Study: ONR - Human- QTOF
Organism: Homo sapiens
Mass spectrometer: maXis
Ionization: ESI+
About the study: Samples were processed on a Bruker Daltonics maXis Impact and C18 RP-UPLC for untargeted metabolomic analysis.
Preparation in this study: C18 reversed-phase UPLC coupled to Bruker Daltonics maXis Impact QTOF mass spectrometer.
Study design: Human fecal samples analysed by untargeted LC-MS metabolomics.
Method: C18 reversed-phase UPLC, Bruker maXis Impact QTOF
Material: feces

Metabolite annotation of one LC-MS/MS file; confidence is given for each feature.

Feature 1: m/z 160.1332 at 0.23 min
Abundant, above 40% of base peak: 101.060 [C5H9O2+ loss of C3H9N]	160.133 [precursor]
Less abundant, 10-40%: 83.049 [C5H7O+ loss of C3H11NO]	96.081 [C6H10N+ loss of C2H8O2]	114.091 [C6H12NO+ loss of C2H6O]
Low abundance, below 10%: 59.052	60.082 [C3H10N+]	68.051	81.058	84.051	84.081	85.028	94.066 [C6H8N+ loss of C2H10O2]	102.061	142.086	155.021
Interpretation: Ion formula C8H18NO2+; adduct and structure open.
Possible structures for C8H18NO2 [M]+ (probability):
  (2-hydroxy-4-oxopentyl)-trimethylazanium, CC(=O)CC(O)C[N+](C)(C)C (0.24)
  something else (0.76)

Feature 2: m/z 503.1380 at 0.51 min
Abundant, above 40% of base peak: 341.086 [C13H18NaO9+]	503.138 [precursor]
Less abundant, 10-40%: 177.016 [C7H6NaO4+]	178.024	319.138	321.153	340.076	342.084
Low abundance, below 10%: 101.059 [C5H9O2+]	185.039	203.055	247.055	289.056	309.067 [C7H17O13+]	325.087	326.090	428.302
Interpretation: C19H28NaO14+; most likely C19H28O14 as [M+Na]+. No structure assigned. Class: Organooxygen compounds.
Possible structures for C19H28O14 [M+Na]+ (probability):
  COc1cc(O)cc(OC2OC(CO)C(O)C(O)C2O)c1OC1OC(CO)C(O)C(O)C1O (in silico) (0.11)
  COc1c(OC2OC(CO)C(O)C(O)C2O)ccc(OC2OC(CO)C(O)C(O)C2O)c1O (in silico) (0.04)
  COc1cc(OC2OC(CO)C(O)C(O)C2O)cc(O)c1OC1OC(CO)C(O)C(O)C1O (in silico) (0.04)
  something else (0.81)

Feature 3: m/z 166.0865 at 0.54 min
Abundant, above 40% of base peak: 103.054 [C8H7+ loss of CH5NO2]	120.081 [C8H10N+ phenylalanine immonium]
Less abundant, 10-40%: 77.040	84.961	121.084
Low abundance, below 10%: 79.054 [C6H7+ (piece *c1ccccc1)]	91.056 [C7H7+ benzyl/tropylium]	93.070 [C7H9+ (piece *Cc1ccccc1)]	95.049	102.046	102.969	104.058	105.047	119.073	124.086
Interpretation: Putatively Phenylalanine (C9H11NO2, [M+H]+): OC(=O)C(N)Cc1ccccc1

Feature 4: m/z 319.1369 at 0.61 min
Abundant, above 40% of base peak: 319.136 [precursor]
Less abundant, 10-40%: 201.074 [C7H14NaO5+]
Low abundance, below 10%: 126.093	140.068	141.050	171.063 [C6H12NaO4+]	202.076	301.127 [C12H22NaO7+ loss of H2O]	317.156
Interpretation: C12H24NaO8+; most likely C12H24O8 as [M+Na]+. No structure assigned.

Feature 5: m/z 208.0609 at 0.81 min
Abundant, above 40% of base peak: 144.045 [C9H6NO+ loss of CH2O2 + H2O]	162.055 [C9H8NO2+ loss of CH2O2]
Less abundant, 10-40%: 148.039 [C8H6NO2+ loss of C2H4O2]
Low abundance, below 10%: 116.050 [C8H6N+ loss of C2H4O4]	120.044	134.060 [C8H8NO+ loss of C2H2O3]	145.048	163.059
Interpretation: C10H10NO4+; most likely C10H9NO4 as [M+H]+. No structure assigned.
Possible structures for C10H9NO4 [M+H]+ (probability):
  2-(7-hydroxy-2-oxo-1,3-dihydroindol-3-yl)acetic acid, O=C(O)CC1C(=O)Nc2c(O)cccc21 (0.14)
  2-(6-hydroxy-2-oxo-1,3-dihydroindol-3-yl)acetic acid, O=C(O)CC1C(=O)Nc2cc(O)ccc21 (0.05)
  2-(5-hydroxy-2-oxo-1,3-dihydroindol-3-yl)acetic acid, O=C(O)CC1C(=O)Nc2ccc(O)cc21 (in silico) (0.03)
  something else (0.78)

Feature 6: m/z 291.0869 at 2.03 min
Abundant, above 40% of base peak: 123.044 [C7H7O2+]	139.039 [C7H7O3+]
Less abundant, 10-40%: 147.045 [C9H7O2+]	161.060 [C10H9O2+]	179.072 [C10H11O3+]
Low abundance, below 10%: 110.977	119.049 [C8H7O+]	133.064	144.050	173.076	207.065 [C11H11O4+ loss of C4H4O2]
Interpretation: Level 2: epicatechin | C15H14O6 | [M+H]+ | Oc1cc(O)c2c(c1)OC(c1ccc(O)c(O)c1)C(O)C2 The isomer 3`,4,4`,5,7-Pentahydroxyflavan (Oc1cc(O)c2c(c1)OC(c1ccc(O)c(O)c1)CC2O) fits about as well.

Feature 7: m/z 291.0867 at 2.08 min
Abundant, above 40% of base peak: 123.044 [C7H7O2+]	139.039 [C7H7O3+]
Less abundant, 10-40%: 147.044 [C9H7O2+]	161.058
Low abundance, below 10%: 111.044 [C6H7O2+]	119.049 [C8H7O+]	124.045	140.041	143.048 [C10H7O+]	151.037	162.062	163.039 [C9H7O3+]	165.054 [C9H9O3+]	179.070 [C10H11O3+]	189.055 [C11H9O3+]	207.067 [C11H11O4+ loss of C4H4O2]
Interpretation: Neutral formula C15H14O6 ([M+H]+); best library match epicatechin, SMILES c1c(C2Oc3cc(O)cc(O)c3CC2O)ccc(O)c1O. The spectrum does not separate it from 3`,4,4`,5,7-Pentahydroxyflavan (Oc1cc(O)c2c(c1)OC(c1ccc(O)c(O)c1)CC2O).

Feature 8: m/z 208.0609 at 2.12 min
Abundant, above 40% of base peak: 162.055 [C9H8NO2+ loss of CH2O2]
Less abundant, 10-40%: 116.049 [C8H6N+ loss of C2H4O4]	134.059 [C8H8NO+ loss of C2H2O3]	144.045 [C9H6NO+ loss of CH2O2 + H2O]	163.058
Low abundance, below 10%: 96.045 [C5H6NO+]	148.040 [C8H6NO2+ loss of C2H4O2]
Interpretation: C10H10NO4+; most likely C10H9NO4 as [M+H]+. No structure assigned.
Possible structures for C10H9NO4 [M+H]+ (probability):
  2-(7-hydroxy-2-oxo-1,3-dihydroindol-3-yl)acetic acid, O=C(O)CC1C(=O)Nc2c(O)cccc21 (0.14)
  2-(6-hydroxy-2-oxo-1,3-dihydroindol-3-yl)acetic acid, O=C(O)CC1C(=O)Nc2cc(O)ccc21 (0.05)
  2-(5-hydroxy-2-oxo-1,3-dihydroindol-3-yl)acetic acid, O=C(O)CC1C(=O)Nc2ccc(O)cc21 (in silico) (0.03)
  something else (0.78)

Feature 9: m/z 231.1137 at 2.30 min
Abundant, above 40% of base peak: 143.072	158.096 [C11H12N+ loss of C2H3NO2]
Less abundant, 10-40%: 130.068 [C9H8N+ indolylmethyl (quinolinium)]	144.081 [C10H10N+ loss of C3H5NO2]	156.081 [C11H10N+ loss of C2H5NO2]	159.099	167.072	168.082 [C12H10N+ loss of CH5NO2]
Low abundance, below 10%: 117.056	118.065 [C8H8N+]	146.060 [C9H8NO+ loss of C4H7NO]	154.065 [C11H8N+ loss of C2H7NO2]	157.090	169.086	188.069
Interpretation: [M+H]+ of Tetrahydroharman-3-carboxylic acid (C13H14N2O2); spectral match. CC1NC(C(=O)O)Cc2c1[nH]c1ccccc21

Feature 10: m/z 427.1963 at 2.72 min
Abundant, above 40% of base peak: 203.106 [C13H15O2+]	247.132 [C15H19O3+]	265.143 [C15H21O4+]
Less abundant, 10-40%: 119.085 [C9H11+]	135.083 [C9H11O+]	137.094	140.068	147.079	158.072	159.081 [C11H11O+]	161.095 [C11H13O+]	165.093 [C10H13O2+]	173.094	173.133 [C13H17+]	175.076 [C11H11O2+]	175.113 [C12H15O+]	185.103	187.114 [C13H15O+]	189.127 [C13H17O+]	193.087 [C11H13O3+]	201.128 [C14H17O+]	211.113 [C15H15O+]	217.124 [C14H17O2+]	229.124 [C15H17O2+]
Low abundance, below 10%: 105.068	159.115	161.135	266.149
Interpretation: C21H31O9+; most likely C21H30O9 as [M+H]+. No structure assigned.

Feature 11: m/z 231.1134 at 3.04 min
Abundant, above 40% of base peak: 158.097 [C11H12N+ loss of C2H3NO2]
Less abundant, 10-40%: 130.066 [C9H8N+ indolylmethyl (quinolinium)]	143.074	144.081 [C10H10N+ loss of C3H5NO2]	154.065 [C11H8N+ loss of C2H7NO2]	156.079	157.089	159.099	168.080 [C12H10N+ loss of CH5NO2]
Low abundance, below 10%: 117.058	118.067 [C8H8N+]	132.080	146.060 [C9H8NO+ loss of C4H7NO]	167.073	169.086	182.086	188.072 [C11H10NO2+ loss of C2H5N]	211.087
Interpretation: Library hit: Tetrahydroharman-3-carboxylic acid; C13H14N2O2; [M+H]+; c1ccc2[nH]c3c(c2c1)CC(C(=O)O)NC3C.

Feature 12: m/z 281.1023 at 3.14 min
Abundant, above 40% of base peak: 98.976	110.975	124.991	125.059 [C7H9O2+]	153.054 [C8H9O3+]	169.049 [C8H9O4+]	170.056	185.081 [C9H13O4+ loss of C5H4O2]
Less abundant, 10-40%: 97.029 [C5H5O2+]	97.968	128.986	140.985	143.003	154.062	155.033 [C7H7O4+]	158.997	167.071 [C9H11O3+]	168.042	170.997	183.065 [C9H11O4+ loss of C5H6O2]	184.072	186.084	201.009	204.079	205.051 [C11H9O4+ loss of C3H8O2]	219.065 [C12H11O4+ loss of C2H6O2]	229.001	234.087
Interpretation: C14H17O6+; most likely C14H16O6 as [M+H]+. No structure assigned.
Possible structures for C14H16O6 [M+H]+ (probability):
  COc1cc(OC2C=C(C)C(=O)O2)cc(OC)c1OC (in silico) (0.10)
  something else (0.90)
